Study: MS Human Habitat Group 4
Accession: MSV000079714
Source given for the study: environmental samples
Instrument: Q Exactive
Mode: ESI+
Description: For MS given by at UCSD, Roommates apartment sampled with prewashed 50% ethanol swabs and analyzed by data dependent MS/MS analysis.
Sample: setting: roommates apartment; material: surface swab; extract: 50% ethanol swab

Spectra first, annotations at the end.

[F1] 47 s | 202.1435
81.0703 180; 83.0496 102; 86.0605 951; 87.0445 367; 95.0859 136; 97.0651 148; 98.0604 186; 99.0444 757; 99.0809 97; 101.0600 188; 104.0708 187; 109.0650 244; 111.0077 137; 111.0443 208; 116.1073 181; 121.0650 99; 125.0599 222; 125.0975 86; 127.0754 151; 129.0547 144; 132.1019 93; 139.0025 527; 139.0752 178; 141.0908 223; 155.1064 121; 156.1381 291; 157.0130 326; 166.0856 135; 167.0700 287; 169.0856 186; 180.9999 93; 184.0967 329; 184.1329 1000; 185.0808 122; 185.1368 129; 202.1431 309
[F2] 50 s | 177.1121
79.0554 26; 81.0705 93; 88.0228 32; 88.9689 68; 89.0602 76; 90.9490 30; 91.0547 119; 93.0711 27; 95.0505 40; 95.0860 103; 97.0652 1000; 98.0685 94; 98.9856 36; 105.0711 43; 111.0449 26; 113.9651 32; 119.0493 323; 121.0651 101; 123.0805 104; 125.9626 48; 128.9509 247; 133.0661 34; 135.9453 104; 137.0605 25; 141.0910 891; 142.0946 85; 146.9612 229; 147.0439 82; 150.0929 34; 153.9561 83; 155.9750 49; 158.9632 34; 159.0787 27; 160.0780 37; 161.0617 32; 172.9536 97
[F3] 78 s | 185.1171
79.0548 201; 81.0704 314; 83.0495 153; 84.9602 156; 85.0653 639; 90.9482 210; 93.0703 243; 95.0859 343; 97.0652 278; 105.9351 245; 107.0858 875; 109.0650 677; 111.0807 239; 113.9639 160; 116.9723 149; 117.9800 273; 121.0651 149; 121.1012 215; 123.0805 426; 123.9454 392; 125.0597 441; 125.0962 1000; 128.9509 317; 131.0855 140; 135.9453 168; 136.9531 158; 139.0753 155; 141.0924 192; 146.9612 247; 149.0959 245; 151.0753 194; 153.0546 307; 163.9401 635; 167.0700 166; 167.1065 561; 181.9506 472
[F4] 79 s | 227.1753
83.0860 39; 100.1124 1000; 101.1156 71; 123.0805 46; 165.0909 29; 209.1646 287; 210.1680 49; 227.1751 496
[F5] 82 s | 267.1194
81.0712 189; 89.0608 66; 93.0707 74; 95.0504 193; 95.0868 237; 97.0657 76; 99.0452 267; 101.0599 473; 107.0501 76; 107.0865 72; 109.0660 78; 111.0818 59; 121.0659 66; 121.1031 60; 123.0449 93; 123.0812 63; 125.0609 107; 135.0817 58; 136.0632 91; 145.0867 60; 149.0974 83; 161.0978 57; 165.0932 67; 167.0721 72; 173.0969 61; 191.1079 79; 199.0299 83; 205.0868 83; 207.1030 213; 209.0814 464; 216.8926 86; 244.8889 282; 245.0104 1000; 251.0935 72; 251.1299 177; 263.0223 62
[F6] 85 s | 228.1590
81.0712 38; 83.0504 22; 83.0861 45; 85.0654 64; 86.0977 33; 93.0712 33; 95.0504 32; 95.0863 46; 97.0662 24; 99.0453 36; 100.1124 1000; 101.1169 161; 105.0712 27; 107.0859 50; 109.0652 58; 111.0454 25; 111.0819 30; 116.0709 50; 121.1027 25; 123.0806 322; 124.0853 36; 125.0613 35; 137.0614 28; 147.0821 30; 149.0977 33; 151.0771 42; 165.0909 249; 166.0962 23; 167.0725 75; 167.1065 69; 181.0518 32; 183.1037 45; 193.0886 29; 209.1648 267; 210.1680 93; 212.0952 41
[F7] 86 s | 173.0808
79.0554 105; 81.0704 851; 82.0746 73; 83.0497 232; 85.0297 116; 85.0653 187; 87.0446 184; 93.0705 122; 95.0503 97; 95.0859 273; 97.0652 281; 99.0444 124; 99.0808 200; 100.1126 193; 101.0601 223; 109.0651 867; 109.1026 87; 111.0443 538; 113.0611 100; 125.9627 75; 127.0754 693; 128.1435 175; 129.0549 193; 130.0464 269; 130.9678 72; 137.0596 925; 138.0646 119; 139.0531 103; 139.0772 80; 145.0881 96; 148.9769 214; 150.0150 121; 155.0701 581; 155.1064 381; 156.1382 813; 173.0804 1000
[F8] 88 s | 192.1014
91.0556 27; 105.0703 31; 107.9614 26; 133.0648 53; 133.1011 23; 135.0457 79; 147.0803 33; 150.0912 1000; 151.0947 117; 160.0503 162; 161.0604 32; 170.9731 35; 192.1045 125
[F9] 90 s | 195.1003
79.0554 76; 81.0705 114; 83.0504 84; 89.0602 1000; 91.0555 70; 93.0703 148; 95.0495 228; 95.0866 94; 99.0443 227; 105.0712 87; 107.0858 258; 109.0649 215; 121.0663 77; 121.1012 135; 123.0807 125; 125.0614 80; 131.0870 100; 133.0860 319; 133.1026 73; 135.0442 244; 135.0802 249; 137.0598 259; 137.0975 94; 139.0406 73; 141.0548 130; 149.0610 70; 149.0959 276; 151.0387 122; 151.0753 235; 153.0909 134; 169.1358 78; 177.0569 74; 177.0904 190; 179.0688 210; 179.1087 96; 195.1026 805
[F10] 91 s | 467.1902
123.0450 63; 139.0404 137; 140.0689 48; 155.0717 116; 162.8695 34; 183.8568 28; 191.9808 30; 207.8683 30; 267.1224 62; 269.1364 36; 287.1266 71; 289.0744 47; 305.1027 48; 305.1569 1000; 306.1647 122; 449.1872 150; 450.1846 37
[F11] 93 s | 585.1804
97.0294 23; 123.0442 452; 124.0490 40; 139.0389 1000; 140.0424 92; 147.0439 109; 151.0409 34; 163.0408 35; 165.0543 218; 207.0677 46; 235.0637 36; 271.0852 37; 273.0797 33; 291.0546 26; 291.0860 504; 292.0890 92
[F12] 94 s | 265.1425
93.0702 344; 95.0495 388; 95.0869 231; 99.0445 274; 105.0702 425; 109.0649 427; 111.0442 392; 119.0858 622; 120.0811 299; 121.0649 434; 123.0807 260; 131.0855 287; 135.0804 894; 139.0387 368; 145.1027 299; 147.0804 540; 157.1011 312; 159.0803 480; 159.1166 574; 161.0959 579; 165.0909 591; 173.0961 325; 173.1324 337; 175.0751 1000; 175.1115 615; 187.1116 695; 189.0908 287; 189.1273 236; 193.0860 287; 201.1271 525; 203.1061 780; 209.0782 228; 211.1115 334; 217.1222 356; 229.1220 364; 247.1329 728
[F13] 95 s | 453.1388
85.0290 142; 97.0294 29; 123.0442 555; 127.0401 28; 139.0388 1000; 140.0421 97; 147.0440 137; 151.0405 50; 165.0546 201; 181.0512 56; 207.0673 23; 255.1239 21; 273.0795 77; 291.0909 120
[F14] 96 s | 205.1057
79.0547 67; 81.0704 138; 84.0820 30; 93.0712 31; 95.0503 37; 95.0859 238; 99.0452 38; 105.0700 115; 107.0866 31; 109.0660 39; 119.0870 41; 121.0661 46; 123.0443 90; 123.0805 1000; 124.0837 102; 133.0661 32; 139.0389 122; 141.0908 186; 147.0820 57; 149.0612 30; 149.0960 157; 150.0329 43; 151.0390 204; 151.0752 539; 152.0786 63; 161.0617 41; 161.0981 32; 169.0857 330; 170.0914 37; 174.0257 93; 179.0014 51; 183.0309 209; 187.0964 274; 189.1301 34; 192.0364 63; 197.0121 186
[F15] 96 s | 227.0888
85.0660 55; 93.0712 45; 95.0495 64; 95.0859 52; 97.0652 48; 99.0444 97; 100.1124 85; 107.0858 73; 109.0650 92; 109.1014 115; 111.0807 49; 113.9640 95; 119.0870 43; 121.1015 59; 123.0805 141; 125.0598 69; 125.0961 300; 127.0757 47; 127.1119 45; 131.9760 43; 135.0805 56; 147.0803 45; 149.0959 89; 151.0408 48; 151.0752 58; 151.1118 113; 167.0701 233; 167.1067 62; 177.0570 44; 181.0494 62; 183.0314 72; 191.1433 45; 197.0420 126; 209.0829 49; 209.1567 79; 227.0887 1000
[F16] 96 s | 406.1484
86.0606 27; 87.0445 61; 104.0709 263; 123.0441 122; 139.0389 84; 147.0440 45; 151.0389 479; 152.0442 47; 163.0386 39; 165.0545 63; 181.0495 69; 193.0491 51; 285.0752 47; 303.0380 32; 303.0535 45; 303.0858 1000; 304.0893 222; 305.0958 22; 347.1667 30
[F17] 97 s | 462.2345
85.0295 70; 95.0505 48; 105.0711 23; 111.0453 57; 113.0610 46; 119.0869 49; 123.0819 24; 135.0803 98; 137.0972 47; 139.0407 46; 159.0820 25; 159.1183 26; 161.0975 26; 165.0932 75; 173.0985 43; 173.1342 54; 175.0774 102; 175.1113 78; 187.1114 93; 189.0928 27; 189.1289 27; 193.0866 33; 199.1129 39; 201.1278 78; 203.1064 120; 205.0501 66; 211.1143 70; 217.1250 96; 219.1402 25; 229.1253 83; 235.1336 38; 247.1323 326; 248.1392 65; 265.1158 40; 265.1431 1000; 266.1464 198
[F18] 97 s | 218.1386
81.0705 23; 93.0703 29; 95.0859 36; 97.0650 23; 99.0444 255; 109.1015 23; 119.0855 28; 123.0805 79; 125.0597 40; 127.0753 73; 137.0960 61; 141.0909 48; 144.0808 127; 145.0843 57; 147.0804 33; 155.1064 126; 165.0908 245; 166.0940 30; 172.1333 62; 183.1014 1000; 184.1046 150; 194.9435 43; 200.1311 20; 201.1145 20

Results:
F1 (202.1435): Likely formula C10H19NO3 ([M+H]+, ion C10H20NO3+). (p = 0.95).
Fragment ions: 202.1431 C10H20NO3+ precursor; 184.1329 C10H18NO2+; 156.1381 C9H18NO+; 155.1064 C9H15O2+; 141.0908 C8H13O2+; 139.0752 C8H11O2+; 132.1019 C6H14NO2+; 129.0547 C6H9O3+; 127.0754 C7H11O2+; 125.0599 C7H9O2+; 121.0650 C8H9O+; 116.1073 C6H14NO+; 111.0443 C6H7O2+; 109.0650 C7H9O+; 104.0708 C4H10NO2+; 101.0600 C5H9O2+; 99.0809 C6H11O+; 99.0444 C5H7O2+; 98.0604 C5H8NO+; 97.0651 C6H9O+; 95.0859 C7H11+; 87.0445 C4H7O2+; 86.0605 C4H8NO+; 83.0496 C5H7O+; 81.0703 C6H9+
F2 (177.1121): Likely formula C8H16O4 ([M+H]+, ion C8H17O4+). (p = 0.95).
Possible structures for C8H16O4 [M+H]+ (probability): CC(O)C1(O)CCC(O)OC1C (in silico) (0.18); 2,3-Dihydropyrenophorolic acid, CC(O)CCC(O)CCC(=O)O (0.04); not listed (0.78)
Fragment ions: 141.0910 C8H13O2+; 123.0805 C8H11O+; 97.0652 C6H9O+; 95.0860 C7H11+; 91.0547 C7H7+; 89.0602 C4H9O2+; 81.0705 C6H9+
F3 (185.1171): Ion formula C10H17O3+; adduct and structure open.
Fragment ions: 167.1065 C10H15O2+; 151.0753 C9H11O2+; 149.0959 C10H13O+; 139.0753 C8H11O2+; 131.0855 C10H11+; 125.0962 C8H13O+; 125.0597 C7H9O2+; 123.0805 C8H11O+; 121.1012 C9H13+; 121.0651 C8H9O+; 111.0807 C7H11O+; 109.0650 C7H9O+; 107.0858 C8H11+; 97.0652 C6H9O+; 95.0859 C7H11+; 93.0703 C7H9+; 85.0653 C5H9O+; 83.0495 C5H7O+; 81.0704 C6H9+; 79.0548 C6H7+
F4 (227.1753): Ion formula C12H23N2O2+; adduct and structure open. (p = 1.00).
Fragment ions: 227.1751 C12H23N2O2+ precursor; 209.1646 C12H21N2O+; 123.0805 C8H11O+; 100.1124 C6H14N+
F5 (267.1194): Not annotated.
F6 (228.1590): Ion formula C12H22NO3+; adduct and structure open.
Fragment ions: 167.1065 C10H15O2+; 165.0909 C10H13O2+; 123.0806 C8H11O+; 116.0709 C5H10NO2+; 109.0652 C7H9O+; 107.0859 C8H11+; 100.1124 C6H14N+; 95.0863 C7H11+; 85.0654 C5H9O+; 83.0861 C6H11+
F7 (173.0808): Ion formula C8H13O4+; adduct and structure open.
Fragment ions: 173.0804 C8H13O4+ precursor; 155.0701 C8H11O3+; 137.0596 C8H9O2+; 129.0549 C6H9O3+; 127.0754 C7H11O2+; 111.0443 C6H7O2+; 109.0651 C7H9O+; 101.0601 C5H9O2+; 99.0808 C6H11O+; 99.0444 C5H7O2+; 97.0652 C6H9O+; 95.0859 C7H11+; 93.0705 C7H9+; 87.0446 C4H7O2+; 85.0653 C5H9O+; 83.0497 C5H7O+; 81.0704 C6H9+
F8 (192.1014): Ion formula C11H14NO2+; adduct and structure open. (p = 0.96).
Fragment ions: 150.0912 C9H12NO+; 133.0648 C9H9O+
F9 (195.1003): Likely formula C11H14O3 ([M+H]+, ion C11H15O3+).
Fragment ions: 195.1026 C11H15O3+ precursor; 177.0904 C11H13O2+; 153.0909 C9H13O2+; 151.0753 C9H11O2+; 151.0387 C8H7O3+; 149.0959 C10H13O+; 141.0548 C7H9O3+; 137.0598 C8H9O2+; 135.0802 C9H11O+; 135.0442 C8H7O2+; 123.0807 C8H11O+; 121.1012 C9H13+; 109.0649 C7H9O+; 107.0858 C8H11+; 99.0443 C5H7O2+; 95.0495 C6H7O+; 93.0703 C7H9+; 81.0705 C6H9+
F10 (467.1902): Unassigned.
F11 (585.1804): Ion formula C26H33O15+; adduct and structure open. Class: Flavonoids.
Fragment ions: 291.0860 C15H15O6+; 165.0543 C9H9O3+; 147.0439 C9H7O2+; 139.0389 C7H7O3+; 123.0442 C7H7O2+
F12 (265.1425): Unassigned.
F13 (453.1388): Likely formula C21H24O11 ([M+H]+, ion C21H25O11+). Class: Flavonoids. (p = 0.98).
Possible structures for C21H24O11 [M+H]+ (probability): Catechin 7-O-glucopyranoside, OCC1OC(Oc2cc(O)c3c(c2)OC(c2ccc(O)c(O)c2)C(O)C3)C(O)C(O)C1O (0.50); Catechin-5-O-glucoside, OCC1OC(Oc2cc(O)cc3c2CC(O)C(c2ccc(O)c(O)c2)O3)C(O)C(O)C1O (0.17); Catechin 4'-O-glucopyranoside, OCC1OC(Oc2ccc(C3Oc4cc(O)cc(O)c4CC3O)cc2O)C(O)C(O)C1O (0.07); Catechin 3'-glucoside, OCC1OC(Oc2cc(C3Oc4cc(O)cc(O)c4CC3O)ccc2O)C(O)C(O)C1O (0.05); not listed (0.21)
Fragment ions: 165.0546 C9H9O3+; 147.0440 C9H7O2+; 139.0388 C7H7O3+; 123.0442 C7H7O2+; 85.0290 C4H5O2+
F14 (205.1057): Likely formula C9H16O5 ([M+H]+, ion C9H17O5+). (p = 0.96).
Fragment ions: 187.0964 C9H15O4+; 169.0857 C9H13O3+; 151.0752 C9H11O2+; 141.0908 C8H13O2+; 139.0389 C7H7O3+; 123.0805 C8H11O+; 123.0443 C7H7O2+; 105.0700 C8H9+; 95.0859 C7H11+; 81.0704 C6H9+; 79.0547 C6H7+
F15 (227.0888): Likely formula C9H16O5 ([M+Na]+, ion C9H16NaO5+). Another ion of the same compound would help confirm this.
Fragment ions: 227.0887 C9H16NaO5+ precursor; 197.0420 C7H10NaO5+; 167.0701 C9H11O3+; 151.0752 C9H11O2+; 135.0805 C9H11O+; 127.0757 C7H11O2+; 125.0961 C8H13O+; 125.0598 C7H9O2+; 123.0805 C8H11O+; 111.0807 C7H11O+; 109.1014 C8H13+; 109.0650 C7H9O+; 107.0858 C8H11+; 99.0444 C5H7O2+; 97.0652 C6H9O+; 95.0859 C7H11+; 95.0495 C6H7O+
F16 (406.1484): Likely formula C20H23NO8 ([M+H]+, ion C20H24NO8+). Class: Flavonoids.
Possible structures for C20H23NO8 [M+H]+ (probability): O=C(O)CCCNCc1c(O)cc(O)c2c1OC(c1ccc(O)c(O)c1)C(O)C2 (in silico) (0.20); not listed (0.80)
Fragment ions: 303.0858 C16H15O6+; 285.0752 C16H13O5+; 193.0491 C10H9O4+; 181.0495 C9H9O4+; 165.0545 C9H9O3+; 151.0389 C8H7O3+; 147.0440 C9H7O2+; 139.0389 C7H7O3+; 123.0441 C7H7O2+; 104.0709 C4H10NO2+; 87.0445 C4H7O2+
F17 (462.2345): Likely formula C21H32O10 ([M+NH4]+, ion C21H36NO10+). Class: Prenol lipids.
Possible structures for C21H32O10 [M+NH4]+ (probability): dihydrophaseic acid 4-O-glucoside, CC(C=CC1(O)C2(C)COC1(C)CC(OC1OC(CO)C(O)C(O)C1O)C2)=CC(=O)O (0.28); CC1C2(OC3OC(CO)C(O)C(O)C3O)CC34CC(=O)OC3(CC(O)C4C)C1(C)CO2 (0.05); not listed (0.67)
Fragment ions: 265.1431 C15H21O4+; 247.1323 C15H19O3+; 205.0501 C11H9O4+; 203.1064 C13H15O2+; 201.1278 C14H17O+; 187.1114 C13H15O+; 175.1113 C12H15O+; 135.0803 C9H11O+
F18 (218.1386): Ion formula C10H20NO4+; adduct and structure open.
Fragment ions: 183.1014 C10H15O3+; 172.1333 C9H18NO2+; 165.0908 C10H13O2+; 155.1064 C9H15O2+; 141.0909 C8H13O2+; 137.0960 C9H13O+; 127.0753 C7H11O2+; 123.0805 C8H11O+; 99.0444 C5H7O2+
